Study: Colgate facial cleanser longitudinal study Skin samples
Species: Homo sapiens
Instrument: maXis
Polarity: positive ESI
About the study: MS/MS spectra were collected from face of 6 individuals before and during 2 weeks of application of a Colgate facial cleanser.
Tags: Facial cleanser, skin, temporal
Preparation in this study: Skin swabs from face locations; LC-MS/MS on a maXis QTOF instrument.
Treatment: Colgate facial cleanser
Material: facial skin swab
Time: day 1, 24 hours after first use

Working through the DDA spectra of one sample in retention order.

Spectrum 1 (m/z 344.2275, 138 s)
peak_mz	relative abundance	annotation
327.202	1.00	C14H31O8+ loss of NH3
344.229	0.22	precursor
177.113	0.11	C8H17O4+ (*CCOCCOCCOCCO)
328.205	0.11
133.086	0.09	C6H13O3+ (*CCOCCOCCO)
89.061	0.07
221.140	0.05
-> [M+NH4]+ of C14H30O8: heptaethylene glycol, OCCOCCOCCOCCOCCOCCOCCO.
Possible structures for C14H30O8 [M+NH4]+ (probability): heptaethylene glycol, OCCOCCOCCOCCOCCOCCOCCO (0.96); something else (0.04)

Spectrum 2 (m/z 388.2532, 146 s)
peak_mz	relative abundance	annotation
371.226	1.00	C16H35O9+ loss of NH3
388.253	0.38	precursor
372.229	0.16
177.111	0.13	C8H17O4+ (*CCOCCOCCOCCO)
133.087	0.11	C6H13O3+ (*CCOCCOCCO)
89.059	0.07	C4H9O2+ (*CCOCCO)
373.228	0.05
221.136	0.04
-> [M+NH4]+ of C16H34O9: Octaethylene glycol, OCCOCCOCCOCCOCCOCCOCCOCCO.
Possible structures for C16H34O9 [M+NH4]+ (probability): Octaethylene glycol, OCCOCCOCCOCCOCCOCCOCCOCCO (0.90); something else (0.10)

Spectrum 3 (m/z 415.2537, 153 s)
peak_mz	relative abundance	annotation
415.252	1.00	precursor
133.085	0.37	C6H13O3+ (*CCOCCOCCO)
177.111	0.27	C8H17O4+ (*CCOCCOCCOCCO)
89.059	0.12	C4H9O2+ (*CCOCCO)
221.138	0.09	C10H21O5+ (*CCOCCOCCOCCOCCO)
327.198	0.07
371.230	0.05	C16H35O9+ loss of C2H4O
265.162	0.04	C12H25O6+ (*CCOCCOCCOCCOCCOCCO)
283.175	0.03	C12H27O7+ (*OCCOCCOCCOCCOCCOCCO)
239.148	0.03	C10H23O6+ (*OCCOCCOCCOCCOCCO)
195.121	0.03	C8H19O5+ (*OCCOCCOCCOCCO)
131.068	0.02
178.114	0.02
175.098	0.02	C8H15O4+
353.225	0.02
-> [M+H]+, C18H38O10, OCCOCCOCCOCCOCCOCCOCCOCCOCCO, Nonaethylene glycol [level 2] A positional isomer or stereoisomer could give the same spectrum.

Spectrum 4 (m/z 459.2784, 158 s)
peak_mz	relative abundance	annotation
459.280	1.00	precursor
133.086	0.50	C6H13O3+
221.137	0.21	C10H21O5+
177.111	0.20	C8H17O4+
89.059	0.18	C4H9O2+
134.088	0.09
239.152	0.09
415.254	0.07	C18H39O10+ loss of C2H4O
353.228	0.07
283.176	0.06	C12H27O7+ loss of C8H16O4
265.165	0.06	C12H25O6+ loss of C8H18O5
443.236	0.05
194.111	0.03
371.235	0.03
327.207	0.03
184.167	0.03
141.090	0.03
87.041	0.03
-> Tentative: decaethylene glycol (C20H42O11, [M+H]+), C(COCCOCCOCCOCCOCCOCCOCCO)OCCOCCO, or a close isomer.

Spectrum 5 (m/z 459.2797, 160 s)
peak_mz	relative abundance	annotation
459.281	1.00	precursor
177.112	0.43	C8H17O4+ (*CCOCCOCCOCCO)
133.086	0.43	C6H13O3+ (*CCOCCOCCO)
221.139	0.13	C10H21O5+ (*CCOCCOCCOCCOCCO)
89.059	0.13	C4H9O2+ (*CCOCCO)
265.164	0.07	C12H25O6+ (*CCOCCOCCOCCOCCOCCO)
415.254	0.06	C18H39O10+ loss of C2H4O
309.194	0.04
327.201	0.04	C14H31O8+ (*OCCOCCOCCOCCOCCOCCOCCO)
371.232	0.03
178.114	0.03
283.182	0.02
131.071	0.02	C6H11O3+
117.091	0.02	C6H13O2+
353.219	0.02	C16H33O8+ (*CCOCCOCCOCCOCCOCCOCCOCCO)
134.089	0.02
-> C20H42O11, seen as [M+H]+. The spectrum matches decaethylene glycol, OCCOCCOCCOCCOCCOCCOCCOCCOCCOCCO (MSI level 2).

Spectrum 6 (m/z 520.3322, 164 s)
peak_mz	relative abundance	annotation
520.330	1.00	precursor
503.305	0.72	C22H47O12+ loss of NH3
133.086	0.21	C6H13O3+
504.306	0.21
219.105	0.16
177.110	0.11
89.057	0.05
517.284	0.04
221.136	0.04	C10H21O5+
237.110	0.03	C13H17O4+
459.287	0.03
134.094	0.03
518.281	0.03
-> Ion formula C22H50NO12+; adduct and structure open. Class: Organooxygen compounds.

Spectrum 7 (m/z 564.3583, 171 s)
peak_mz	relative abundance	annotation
564.359	1.00	precursor
547.331	0.35	C24H51O13+ loss of NH3
133.087	0.18	C6H13O3+
548.336	0.11
177.114	0.11
221.141	0.04
89.063	0.04
239.152	0.02
549.333	0.02
283.175	0.02	C12H27O7+
307.150	0.02
134.087	0.02
178.114	0.02
327.196	0.02
175.104	0.01
-> Ion formula C24H54NO13+; adduct and structure open.

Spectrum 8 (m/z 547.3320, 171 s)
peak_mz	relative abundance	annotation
547.332	1.00	precursor
177.113	0.43	C8H17O4+
133.087	0.29	C6H13O3+
221.138	0.14	C10H21O5+
89.059	0.10	C4H9O2+
283.173	0.07	C12H27O7+
265.163	0.06	C12H25O6+
175.096	0.06	C8H15O4+
353.214	0.05	C16H33O8+ loss of C8H18O5
371.228	0.05	C16H35O9+ loss of C8H16O4
134.090	0.05
178.113	0.04
309.188	0.04	C14H29O7+
327.203	0.04	C14H31O8+
503.303	0.04	C22H47O12+ loss of C2H4O
397.241	0.03	C18H37O9+ loss of C6H14O4
415.253	0.03	C18H39O10+ loss of C6H12O3
219.121	0.02	C10H19O5+
-> Ion formula C24H51O13+; adduct and structure open.

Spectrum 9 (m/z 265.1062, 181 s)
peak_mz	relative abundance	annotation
205.085	1.00	C12H13O3+ loss of C2H4O2
173.059	0.51	C11H9O2+ loss of C3H8O3
190.061	0.40
265.110	0.33
223.098	0.32	C12H15O4+ loss of C2H2O
206.096	0.27
235.093	0.22
160.052	0.20
217.086	0.15	C13H13O3+ loss of CH4O2
113.058	0.12
171.097	0.12
209.116	0.12	C12H17O3+ loss of C2O2
219.112	0.10
203.070	0.09	C12H11O3+ loss of C2H6O2
161.063	0.09
167.066	0.09
174.063	0.09
165.049	0.09
-> Ion formula C14H17O5+; adduct and structure open.
Possible structures for C14H16O5 [M+H]+ (probability): COC(=O)C1=C(O)CCc2c1ccc(OC)c2OC (0.10); 2-(4,5,7-trimethoxy-1H-inden-1-yl)acetic acid, COc1cc(OC)c2c(c1OC)C=CC2CC(=O)O (0.04); something else (0.86)

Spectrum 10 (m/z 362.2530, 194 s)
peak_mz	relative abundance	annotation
326.232	1.00	C18H32NO4+ loss of 2 H2O
308.222	0.25	C18H30NO3+ loss of 3 H2O
327.238	0.16
251.199	0.15	C16H27O2+ loss of C2H9NO4
233.190	0.12	C16H25O+ loss of C2H11NO5
344.241	0.12	C18H34NO5+ loss of H2O
362.255	0.07	precursor
95.084	0.07
109.103	0.05
163.076	0.05	C10H11O2+ loss of C8H25NO4
162.065	0.05
295.129	0.04
-> Likely formula C18H35NO6 ([M+H]+, ion C18H36NO6+).
Possible structures for C18H35NO6 [M+H]+ (probability): O=C(O)CNC(=O)CCCCCCCC(O)C(O)CCCCCCO (in silico) (0.17); something else (0.83)

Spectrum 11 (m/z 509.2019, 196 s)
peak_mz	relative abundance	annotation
181.048	1.00	C9H9O4+
199.060	0.24	C9H11O5+
343.097	0.22
182.052	0.09
344.105	0.07
121.029	0.05	C7H5O2+
325.093	0.05	C15H17O8+ loss of C10H16O3
131.088	0.04
-> Likely formula C25H32O11 ([M+H]+, ion C25H33O11+). Class: Tannins.

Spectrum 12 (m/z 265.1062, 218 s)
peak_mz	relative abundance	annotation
205.085	1.00	C12H13O3+ loss of C2H4O2
173.061	0.63	C11H9O2+ loss of C3H8O3
217.085	0.23	C13H13O3+ loss of CH4O2
235.096	0.23	C13H15O4+ loss of CH2O
190.062	0.15
265.103	0.14
206.090	0.13
191.100	0.08
223.093	0.07
203.070	0.07	C12H11O3+ loss of C2H6O2
249.143	0.07
247.098	0.07	C14H15O4+ loss of H2O
145.061	0.07
215.068	0.06	C13H11O3+ loss of CH6O2
220.005	0.06
141.070	0.06	C11H9+ loss of C3H8O5
152.071	0.06
163.117	0.05
-> Ion formula C14H17O5+; adduct and structure open.

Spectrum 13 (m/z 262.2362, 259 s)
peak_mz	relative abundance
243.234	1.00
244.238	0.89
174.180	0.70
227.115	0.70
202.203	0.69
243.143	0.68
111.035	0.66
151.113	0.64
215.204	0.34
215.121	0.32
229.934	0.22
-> Unknown.

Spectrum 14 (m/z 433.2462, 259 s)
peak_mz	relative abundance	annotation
415.233	1.00	C21H35O8+ loss of H2O
227.128	0.81	C12H19O4+
245.139	0.70	C12H21O5+ loss of C9H16O4
397.223	0.37	C21H33O7+ loss of 2 H2O
433.244	0.37	precursor
416.239	0.36
247.143	0.16
125.092	0.16
189.111	0.16	C9H17O4+
228.125	0.14
267.162	0.12
398.218	0.10
181.051	0.10
118.088	0.07
297.167	0.07	C16H25O5+ loss of C5H12O4
377.228	0.06
235.101	0.06
282.188	0.06
-> Best ion formula, uncertain: C21H37O9+.

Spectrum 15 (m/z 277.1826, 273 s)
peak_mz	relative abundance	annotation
97.101	1.00	C7H13+ loss of C7H16O3S
125.132	0.85	C9H17+ loss of C5H12O3S
85.101	0.65	C6H13+ loss of C8H16O3S
111.118	0.45
83.085	0.44	C6H11+ loss of C8H18O3S
139.143	0.43
165.056	0.36
179.073	0.30	C7H15O3S+ loss of C7H14
221.122	0.28
193.090	0.26	C8H17O3S+ loss of C6H12
207.104	0.24	C9H19O3S+ loss of C5H10
84.088	0.16
151.041	0.14	C5H11O3S+ loss of C9H18
112.120	0.12
258.152	0.09
222.122	0.08
225.116	0.08
99.116	0.08	C7H15+ loss of C7H14O3S
-> Ion formula C14H29O3S+; adduct and structure open.

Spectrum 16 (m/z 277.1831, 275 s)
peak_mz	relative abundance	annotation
111.117	1.00	C8H15+ loss of C6H14O3S
97.099	0.56
125.132	0.47	C9H17+ loss of C5H12O3S
179.075	0.28
85.101	0.26	C6H13+ loss of C8H16O3S
207.103	0.25	C9H19O3S+ loss of C5H10
193.091	0.24
83.086	0.23	C6H11+ loss of C8H18O3S
113.133	0.18	C8H17+ loss of C6H12O3S
165.058	0.16	C6H13O3S+ loss of C8H16
221.111	0.15
195.212	0.13	C14H27+ loss of H2O3S
98.105	0.12
131.049	0.11
99.117	0.10	C7H15+ loss of C7H14O3S
112.117	0.10
173.097	0.10
152.041	0.09
-> Ion formula C14H29O3S+; adduct and structure open.

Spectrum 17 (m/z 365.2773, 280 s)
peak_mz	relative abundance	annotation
365.277	1.00	precursor
307.273	0.26
240.230	0.16	C15H30NO+ loss of C4H8NNaO2
262.212	0.10	C15H29NNaO+ loss of C4H9NO2
126.051	0.06
308.275	0.06
330.247	0.02
267.160	0.01
329.213	0.01
-> Lauramidopropyl betaine, CCCCCCCCCCCC(=O)NCCC[N+](C)(C)CC(=O)[O-] or a close isomer (C19H38N2O3, [M+Na]+).
Possible structures for C19H38N2O3 [M+Na]+ (probability): Lauramidopropyl betaine, CCCCCCCCCCCC(=O)NCCC[N+](C)(C)CC(=O)[O-] (0.92); something else (0.08)

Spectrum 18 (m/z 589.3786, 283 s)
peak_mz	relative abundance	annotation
277.185	1.00	C14H29O3S+
295.196	0.61
207.106	0.46
193.087	0.44	C11H13O3+
221.120	0.42	C10H21O3S+
235.136	0.37	C11H23O3S+
179.075	0.27	C7H15O3S+
125.130	0.25
165.056	0.23
239.133	0.23
111.115	0.20	C8H15+
240.236	0.17
97.100	0.14	C7H13+
278.185	0.12
207.138	0.11	C13H19O2+
327.164	0.11	C14H31O4S2+
336.219	0.10
99.120	0.09
-> Ion formula C28H61O8S2+; adduct and structure open.

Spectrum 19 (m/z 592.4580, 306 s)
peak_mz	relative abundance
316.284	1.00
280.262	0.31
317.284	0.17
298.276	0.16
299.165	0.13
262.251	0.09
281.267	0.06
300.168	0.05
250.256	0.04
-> Not annotated.

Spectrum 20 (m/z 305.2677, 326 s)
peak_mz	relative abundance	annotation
151.097	1.00	C6H15O4+ loss of C11H22
305.269	0.57	precursor
89.060	0.34
133.084	0.29
243.231	0.08	C15H31O2+ loss of C2H6O2
107.071	0.08	C4H11O3+ loss of C13H26O
199.204	0.07	C13H27O+ loss of C4H10O3
152.099	0.06
85.102	0.04	C6H13+
-> Likely formula C17H36O4 ([M+H]+, ion C17H37O4+).
Possible structures for C17H36O4 [M+H]+ (probability): 2-[2-(2-undecoxyethoxy)ethoxy]ethanol, CCCCCCCCCCCOCCOCCOCCO (0.60); something else (0.40)
